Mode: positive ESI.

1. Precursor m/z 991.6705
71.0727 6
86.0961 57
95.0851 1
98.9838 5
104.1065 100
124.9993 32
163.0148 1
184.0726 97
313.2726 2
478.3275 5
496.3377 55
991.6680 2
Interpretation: The ion is C48H101N2O14P2+. Estimated probability 0.98. Retention 2.9 min.
Peaks: 86.0961: C5H12N+; 98.9838: H4O4P+; 104.1065: C5H14NO+; 124.9993: C2H6O4P+; 184.0726: C5H15NO4P+; 478.3275: C24H49NO6P+; 991.6680: C48H101N2O14P2+ (precursor)

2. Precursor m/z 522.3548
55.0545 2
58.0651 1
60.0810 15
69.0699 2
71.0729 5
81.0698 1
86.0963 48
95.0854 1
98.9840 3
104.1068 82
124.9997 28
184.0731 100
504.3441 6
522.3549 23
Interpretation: lysophosphatidylcholine; LPC 18:1; C26H52NO7P; [M+H]+. Retention 2.9 min.
Peaks: 60.0810: C3H10N+; 86.0963: C5H12N+; 104.1068: C5H14NO+; 124.9997: C2H6O4P+; 184.0731: C5H15NO4P+; 504.3441: C26H51NO6P+ loss of H2O; 522.3549: C26H53NO7P+ (precursor)

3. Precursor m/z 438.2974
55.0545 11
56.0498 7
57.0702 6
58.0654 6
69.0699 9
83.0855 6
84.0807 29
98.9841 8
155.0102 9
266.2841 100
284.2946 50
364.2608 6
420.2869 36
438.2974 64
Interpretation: Tentative: LPE O-16:1 (C21H44NO6P, [M+H]+). Double-bond position and branching are not determined. Retention 2.9 min.
Peaks: 83.0855: C6H11+; 84.0807: C5H10N+; 98.9841: H4O4P+; 155.0102: C3H8O5P+; 266.2841: C18H36N+ loss of C3H9O6P; 284.2946: C18H38NO+ loss of C3H7O5P; 364.2608: C18H39NO4P+ loss of C3H6O2; 420.2869: C21H43NO5P+ loss of H2O; 438.2974: C21H45NO6P+ (precursor)

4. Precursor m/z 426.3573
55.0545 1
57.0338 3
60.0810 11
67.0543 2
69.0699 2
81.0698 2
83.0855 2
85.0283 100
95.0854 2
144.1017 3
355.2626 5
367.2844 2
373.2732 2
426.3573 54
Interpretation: The ion is C25H48NO4+. Class: Fatty Acyls. Estimated probability 1.00. Retention 2.9 min.
Peaks: 60.0810: C3H10N+; 85.0283: C4H5O2+; 426.3573: C25H48NO4+ (precursor)

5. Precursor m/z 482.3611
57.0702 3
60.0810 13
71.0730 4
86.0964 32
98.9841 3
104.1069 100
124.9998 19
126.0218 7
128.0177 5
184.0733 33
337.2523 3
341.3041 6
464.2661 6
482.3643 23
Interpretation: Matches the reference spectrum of LPC O-16:0: C24H52NO6P, ion [M+H]+. Retention 3.0 min.
Peaks: 57.0702: C4H9+; 60.0810: C3H10N+; 86.0964: C5H12N+; 104.1069: C5H14NO+; 124.9998: C2H6O4P+; 184.0733: C5H15NO4P+; 482.3643: C24H53NO6P+ (precursor)

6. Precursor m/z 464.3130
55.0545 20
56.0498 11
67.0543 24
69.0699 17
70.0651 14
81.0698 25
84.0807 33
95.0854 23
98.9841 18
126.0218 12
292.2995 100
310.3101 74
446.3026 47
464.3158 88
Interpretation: Ion C23H47NO6P+, likely [M+H]+ of C23H46NO6P; structure open. Class: Glycerophospholipids. Estimated probability 0.96. Retention 3.0 min.
Peaks: 55.0545: C4H7+; 56.0498: C3H6N+; 67.0543: C5H7+; 69.0699: C5H9+; 70.0651: C4H8N+; 81.0698: C6H9+; 84.0807: C5H10N+; 95.0854: C7H11+; 98.9841: H4O4P+; 292.2995: C20H38N+ loss of C3H9O6P; 310.3101: C20H40NO+ loss of C3H7O5P; 446.3026: C23H45NO5P+ loss of H2O; 464.3158: C23H47NO6P+ (precursor)
Ranked candidates for C23H46NO6P [M+H]+: 0.13 CCCCCC=CCC=CCCCCCCCCNCCOP(=O)(O)OCC(O)CO (in silico); 0.87 none of these

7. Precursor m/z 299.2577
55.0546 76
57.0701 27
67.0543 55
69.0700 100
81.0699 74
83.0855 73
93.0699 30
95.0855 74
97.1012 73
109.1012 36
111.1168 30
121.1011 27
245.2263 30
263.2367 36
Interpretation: The ion is C18H35O3+. Estimated probability 1.00. Retention 3.0 min.
Peaks: 55.0546: C4H7+; 57.0701: C4H9+; 67.0543: C5H7+; 69.0700: C5H9+; 81.0699: C6H9+; 83.0855: C6H11+; 93.0699: C7H9+; 95.0855: C7H11+; 97.1012: C7H13+; 109.1012: C8H13+ loss of C10H22O3; 111.1168: C8H15+ loss of C10H20O3; 121.1011: C9H13+ loss of C9H22O3; 245.2263: C18H29+ loss of 3 H2O; 263.2367: C18H31O+ loss of 2 H2O

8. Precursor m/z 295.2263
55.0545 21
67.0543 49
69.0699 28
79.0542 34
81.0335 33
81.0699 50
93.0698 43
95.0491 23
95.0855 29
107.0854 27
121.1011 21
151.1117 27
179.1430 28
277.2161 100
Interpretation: The ion is C18H31O3+. Estimated probability 1.00. Retention 3.0 min.
Peaks: 55.0545: C4H7+; 67.0543: C5H7+; 69.0699: C5H9+; 79.0542: C6H7+; 81.0335: C5H5O+; 81.0699: C6H9+; 93.0698: C7H9+; 95.0491: C6H7O+; 95.0855: C7H11+; 107.0854: C8H11+ loss of C10H20O3; 121.1011: C9H13+ loss of C9H18O3; 151.1117: C10H15O+ loss of C8H16O2; 179.1430: C12H19O+ loss of C6H12O2; 277.2161: C18H29O2+ loss of H2O

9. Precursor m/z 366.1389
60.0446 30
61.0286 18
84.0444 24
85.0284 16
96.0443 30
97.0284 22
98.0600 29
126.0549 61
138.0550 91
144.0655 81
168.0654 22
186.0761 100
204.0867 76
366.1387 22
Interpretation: The ion is C14H24NO10+. Estimated probability 1.00. Retention 3.0 min.
Peaks: 60.0446: C2H6NO+; 61.0286: C2H5O2+; 84.0444: C4H6NO+; 85.0284: C4H5O2+; 96.0443: C5H6NO+; 97.0284: C5H5O2+; 98.0600: C5H8NO+; 126.0549: C6H8NO2+; 138.0550: C7H8NO2+; 144.0655: C6H10NO3+; 168.0654: C8H10NO3+ loss of C6H14O7; 186.0761: C8H12NO4+ loss of C6H12O6; 204.0867: C8H14NO5+ loss of C6H10O5; 366.1387: C14H24NO10+ (precursor)

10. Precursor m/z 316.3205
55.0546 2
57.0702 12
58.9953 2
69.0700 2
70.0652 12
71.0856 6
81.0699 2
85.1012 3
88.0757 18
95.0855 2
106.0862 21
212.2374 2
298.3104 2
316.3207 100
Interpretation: The ion is C19H42NO2+. Estimated probability 1.00. Retention 3.0 min.
Peaks: 55.0546: C4H7+; 57.0702: C4H9+; 69.0700: C5H9+; 71.0856: C5H11+; 81.0699: C6H9+; 85.1012: C6H13+; 95.0855: C7H11+; 212.2374: C14H30N+ loss of C5H12O2; 298.3104: C19H40NO+ loss of H2O; 316.3207: C19H42NO2+ (precursor)

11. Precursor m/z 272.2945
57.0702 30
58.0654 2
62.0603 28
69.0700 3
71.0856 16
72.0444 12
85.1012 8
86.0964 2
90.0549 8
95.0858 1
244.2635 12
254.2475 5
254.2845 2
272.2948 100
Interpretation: The ion is C17H38NO+. Estimated probability 0.98. Retention 3.0 min.
Peaks: 57.0702: C4H9+; 58.0654: C3H8N+; 62.0603: C2H8NO+; 69.0700: C5H9+; 71.0856: C5H11+; 85.1012: C6H13+ loss of C11H25NO; 86.0964: C5H12N+ loss of C12H26O; 95.0858: C7H11+ loss of C10H27NO; 244.2635: C15H34NO+ loss of C2H4; 254.2845: C17H36N+ loss of H2O; 272.2948: C17H38NO+ (precursor)

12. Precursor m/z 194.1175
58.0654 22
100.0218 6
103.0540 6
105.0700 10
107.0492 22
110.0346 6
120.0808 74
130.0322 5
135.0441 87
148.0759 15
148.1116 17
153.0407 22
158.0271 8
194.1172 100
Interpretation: The ion is C11H16NO2+. Estimated probability 1.00. Retention 3.0 min.
Peaks: 58.0654: C3H8N+ loss of C8H8O2; 103.0540: C8H7+ loss of C3H9NO2; 105.0700: C8H9+ loss of C3H7NO2; 107.0492: C7H7O+ loss of C4H9NO; 120.0808: C8H10N+ loss of C3H6O2; 135.0441: C8H7O2+ loss of C3H9N; 148.0759: C9H10NO+ loss of C2H6O; 148.1116: C10H14N+ loss of CH2O2; 194.1172: C11H16NO2+ (precursor)

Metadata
Sample origin: Mus musculus
Mass spectrometer: Q Exactive
Run details: distance from anus: 25 cm; time: 89 days post infection; setting: jejunum; treatment: Trypanosoma cruzi infection; material: small intestine tissue; method: C8 reverse phase, positive mode, Q Exactive ddMS2; health: Chagas disease
Study: Mice GIMap Small-Intestine Positive
